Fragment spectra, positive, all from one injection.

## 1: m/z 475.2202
148.076 38
169.105 30
173.060 69 C11H9O2+
175.076 25
176.078 21
183.117 22
191.119 188 C11H15N2O+
192.124 31
197.099 36
201.056 407 C12H9O3+
201.128 21
202.059 51
203.072 80 C12H11O3+
211.112 39
215.108 36
229.122 121
230.127 27
239.109 45 C16H15O2+
257.119 999 C16H17O3+
258.121 170
285.114 92 C17H17O4+
286.119 23
326.050 74
Annotation: Tentative composition C28H31N2O5+. Retention 297 s.

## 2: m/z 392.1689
96.963 38
99.879 39
100.122 38
104.053 36
112.863 44
115.056 45 C9H7+
116.070 46
117.059 44
118.077 38
119.063 83
120.062 62
121.075 73 C7H9N2+
127.874 47
131.060 47 C8H7N2+
142.817 41
143.074 161
144.082 999 C10H10N+
145.083 189
146.088 55
147.056 207 C8H7N2O+
148.060 102
149.071 79 C8H9N2O+
155.058 38
156.089 46
158.952 38
161.095 44
175.050 145 C9H7N2O2+
176.085 38
178.964 39
183.182 38
196.090 40
204.077 137 C10H10N3O2+
226.104 38
229.945 41
238.931 42
244.109 44 C13H14N3O2+
Annotation: C21H21N5O3, [M+H]+: O=C(CNC(=O)N1CC(=O)Nc2ccccc21)NCCc1c[nH]c2ccccc12 or an isomer (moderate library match). Class: Organic acids and derivatives / Carboxylic acids and derivatives. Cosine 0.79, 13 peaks. Retention 242 s.

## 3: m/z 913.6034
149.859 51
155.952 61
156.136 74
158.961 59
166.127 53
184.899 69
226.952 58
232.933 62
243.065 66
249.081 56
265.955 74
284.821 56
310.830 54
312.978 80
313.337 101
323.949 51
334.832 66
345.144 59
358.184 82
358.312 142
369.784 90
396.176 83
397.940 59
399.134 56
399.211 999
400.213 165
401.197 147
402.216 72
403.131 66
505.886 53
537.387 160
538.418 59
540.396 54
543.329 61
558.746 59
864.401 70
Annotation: Not annotated. Retention 437 s.

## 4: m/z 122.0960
106.064 576 C7H8N+ loss of CH4
107.073 999
108.846 198
122.100 260
Annotation: Likely formula C8H11N ([M+H]+, ion C8H12N+). Retention 478 s.
Candidates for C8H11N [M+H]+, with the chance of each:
  N,N-Dimethylaniline, CN(C)c1ccccc1, p=41%
  3,5-Xylidine, Cc1cc(C)cc(N)c1, p=13%
  3,4-Dimethylaniline, Cc1ccc(N)cc1C, p=11%
  2,4,6-Trimethylpyridine, Cc1cc(C)nc(C)c1, p=10%
  other, p=25%

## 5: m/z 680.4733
107.967 86
149.104 50
161.124 50
226.952 78
239.081 73 C12H16O3P+
251.047 109
286.217 54 C19H28NO+
307.106 69
308.109 79
327.078 89
349.204 51
360.020 56
363.162 51
364.711 51
383.141 370 C22H24O4P+
384.138 65 C21H23NO4P+
419.220 52
439.203 644 C26H32O4P+
439.688 55
440.205 168
441.223 141 C26H34O4P+
495.266 999 C30H40O4P+
495.883 54
496.269 357
497.269 66
519.831 53
546.697 61
551.330 472 C34H48O4P+
551.398 55
552.332 289
607.389 391 C38H56O4P+ loss of C4H11N
608.395 215 C37H55NO4P+ loss of C5H12
608.837 53
609.431 55
663.446 69
664.461 132
Annotation: Ion formula C42H67NO4P+; adduct and structure open. Class: Organic phosphoric acids and derivatives. Retention 503 s.

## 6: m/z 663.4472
138.025 76
164.847 77
244.084 71
251.047 80
272.138 69
296.926 74
307.114 115
311.289 87
327.078 229
327.203 85
328.086 109
363.163 80
379.910 85
383.138 716 C22H24O4P+
383.190 90
384.146 178
384.463 80
386.154 69
439.209 603 C26H32O4P+
439.414 82
440.208 255
464.185 77
495.268 999 C30H40O4P+
496.268 343
497.102 74
511.093 85
551.329 668 C34H48O4P+
552.329 318
552.432 85
553.327 154
607.399 162
608.399 72
616.415 72
624.749 76
661.468 210
663.438 95
Annotation: Formula C42H63O4P, ion [M+H]+. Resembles Tris(2,4-di-tert-butylphenyl)phosphate (CC(C)(C)c1ccc(OP(=O)(Oc2ccc(C(C)(C)C)cc2C(C)(C)C)Oc2ccc(C(C)(C)C)cc2C(C)(C)C)c(C(C)(C)C)c1) but not peak for peak; possibly an isomer. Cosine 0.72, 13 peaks. Retention 502 s.

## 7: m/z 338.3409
94.982 132
95.086 222 C7H11+
97.067 518
97.103 363 C7H13+
100.077 392 C5H10NO+
107.085 441 C8H11+
108.090 143
109.102 764 C8H13+
110.103 220
111.080 607
111.116 264 C8H15+
114.091 544 C6H12NO+
114.127 132
121.101 524 C9H13+
122.107 195
123.120 193
125.099 412
125.132 168
128.106 197 C7H14NO+
128.148 150
135.117 999 C10H15+
137.132 177 C10H17+
139.112 379 C9H15O+
142.123 181 C8H16NO+
149.135 524
153.130 175
156.138 249 C9H18NO+
163.149 280 C12H19+
167.148 202
177.166 208 C13H21+
205.195 134
254.284 128
296.333 220 C20H42N+ loss of C2H2O
297.337 150
320.332 179
321.318 199 C22H41O+ loss of NH3
Annotation: C22H43NO, [M+H]+: FA 22:1 amide or an isomer (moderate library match). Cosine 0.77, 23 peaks. Retention 497 s.

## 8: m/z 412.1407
105.065 303 C3H9N2O2+
120.094 235 C4H11FN3+
133.066 690
226.940 173
235.095 73 C17H12F+
259.988 214
260.855 157
279.084 157
288.086 146 C19H11FNO+
296.233 272
333.035 146
368.900 220
369.069 220
412.142 999 C23H20FN3NaO2+ (precursor)
Annotation: Likely formula C23H20FN3O2 ([M+Na]+, ion C23H20FN3NaO2+). Class: Harmala alkaloids. Another ion of the same compound would help confirm this. Retention 337 s.

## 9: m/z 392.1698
103.053 26 C8H7+
115.056 26 C9H7+
117.073 34
119.063 22
121.075 48 C7H9N2+
128.061 23
131.070 29
132.042 22
132.069 26
135.055 23
140.973 23
143.027 32
143.073 82
144.081 999 C10H10N+
144.129 31
145.084 188
146.068 23
147.057 198 C8H7N2O+
148.064 35
149.069 52
150.069 29
155.059 25 C10H7N2+
174.875 24
175.051 104 C9H7N2O2+
186.057 22
189.045 24
200.003 22
204.077 67 C10H10N3O2+
205.073 49 C9H9N4O2+
218.099 32
244.114 23
248.118 27
248.991 35
312.173 27
327.895 23
389.257 33
Annotation: [M+H]+ of C21H21N5O3; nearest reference O=C(CNC(=O)N1CC(=O)Nc2ccccc21)NCCc1c[nH]c2ccccc12, or a close isomer. (Organic acids and derivatives > Carboxylic acids and derivatives). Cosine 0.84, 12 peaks. Retention 244 s.

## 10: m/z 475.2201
148.076 35
173.061 50 C11H9O2+
175.076 24
191.119 176 C11H15N2O+
197.096 25
201.056 322 C12H9O3+
202.059 49
203.071 57 C12H11O3+
211.113 41 C15H15O+
215.107 42 C14H15O2+
229.124 62 C15H17O2+
239.108 24
257.119 999 C16H17O3+
258.122 160
259.124 20
285.113 65 C17H17O4+
Annotation: Tentative composition C28H31N2O5+. Class: Lupin alkaloids. Retention 293 s.

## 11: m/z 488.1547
96.101 192
131.008 230
154.067 346 C11H8N+
156.938 115
161.097 442 C11H13O+
169.129 240
173.875 432
180.009 423
189.052 346 C9H10NaO3+
195.967 327
207.815 394
209.099 375
215.949 125
230.087 67
233.185 423
243.102 298
244.120 500
255.037 999 C11H8N2NaO4+
255.095 77 C18H11N2+
256.056 250
257.076 461
275.019 346
275.125 298
283.162 259
318.119 451 C17H17N3NaO2+
331.135 106
343.113 365
359.821 317
372.814 230
383.118 317
386.737 317
387.156 307
391.165 375
404.135 317 C24H19N3NaO2+ loss of C4H4O2
431.461 144
Annotation: Likely formula C28H23N3O4 ([M+Na]+, ion C28H23N3NaO4+). Another ion of the same compound would help confirm this. Retention 351 s.

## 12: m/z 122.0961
101.983 285
105.073 272
106.067 999 C7H8N+ loss of CH4
107.074 940
108.079 266
122.095 214
Annotation: Likely formula C8H11N ([M+H]+, ion C8H12N+). Retention 516 s.
Candidates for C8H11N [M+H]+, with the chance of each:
  N,N-Dimethylaniline, CN(C)c1ccccc1, p=36%
  2,4-Dimethylaniline, Cc1ccc(N)c(C)c1, p=8%
  2,5-Xylidine, Cc1ccc(C)c(N)c1, p=7%
  2,4,6-Trimethylpyridine, Cc1cc(C)nc(C)c1, p=5%
  other, p=44%

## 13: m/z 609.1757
130.910 29
157.855 22
161.813 36
188.099 34
202.963 21
217.981 40
220.164 21
253.030 22
257.038 25
258.058 32
260.065 30
272.047 21
275.957 21
286.048 108
287.059 45
289.836 29
291.291 27
298.891 23
299.859 30
300.045 21
300.773 29
300.800 27
301.027 21
301.071 999 C16H13O6+
302.075 192
303.077 29
304.061 22
323.051 24
323.162 22
335.879 24
401.068 31
439.239 26
463.119 21
464.121 32
549.140 31
603.982 30
Annotation: Level 3: C28H32O15 | [M+H]+ | Diosmin or isomer | COc1ccc(-c2cc(=O)c3c(O)cc(OC4OC(COC5OC(C)C(O)C(O)C5O)C(O)C(O)C4O)cc3o2)cc1O Ambiguous: Diosmetin-7-O-neohesperidoside (COc1ccc(-c2cc(=O)c3c(O)cc(OC4OC(CO)C(O)C(O)C4OC4OC(C)C(O)C(O)C4O)cc3o2)cc1O) fits too. (Flavonoids). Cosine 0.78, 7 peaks. Retention 218 s.

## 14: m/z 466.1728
125.010 53
129.056 59 C6H9O3+
130.069 94
146.024 310
162.997 59
169.082 99
172.223 61
174.062 57
178.076 86
184.067 57
195.828 52
217.091 68
218.098 999 C16H12N+
219.099 131
220.112 63 C16H14N+
222.091 298 C15H12NO+
223.098 121 C12H15O4+
230.094 153
231.100 142 C14H15O3+
232.115 341 C17H14N+
233.116 183 C14H17O3+
234.123 81 C12H16N3O2+
244.109 192 C13H14N3O2+
245.115 117
246.097 61
250.087 119 C16H12NO2+
257.079 60 C15H13O4+
272.110 114 C19H14NO+
274.082 81 C13H12N3O4+
275.093 89
287.124 88
374.111 54 C21H16N3O4+ loss of C7H8
391.142 283 C26H19N2O2+ loss of C2H5NO2
392.143 103
393.161 64 C26H21N2O2+ loss of C2H3NO2
434.149 123 C27H20N3O3+ loss of CH4O
Annotation: Likely formula C28H23N3O4 ([M+H]+, ion C28H24N3O4+). Class: Indoles and derivatives. Retention 348 s.

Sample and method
Acquired on: maXis
Study design: Spectral library of NIH Natural Product Library compounds, each acquired as a single pure compound at 10 µM in methanol by LC-MS/MS. There is no biological comparison; the runs serve as reference spectra.
Preparation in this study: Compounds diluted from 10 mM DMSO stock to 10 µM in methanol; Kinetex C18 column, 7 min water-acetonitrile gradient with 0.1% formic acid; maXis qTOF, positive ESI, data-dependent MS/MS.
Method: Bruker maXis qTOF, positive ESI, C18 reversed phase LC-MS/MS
Material: natural product library compound MLS001160036
Run type: standard
Study: NIH Natural Products Library
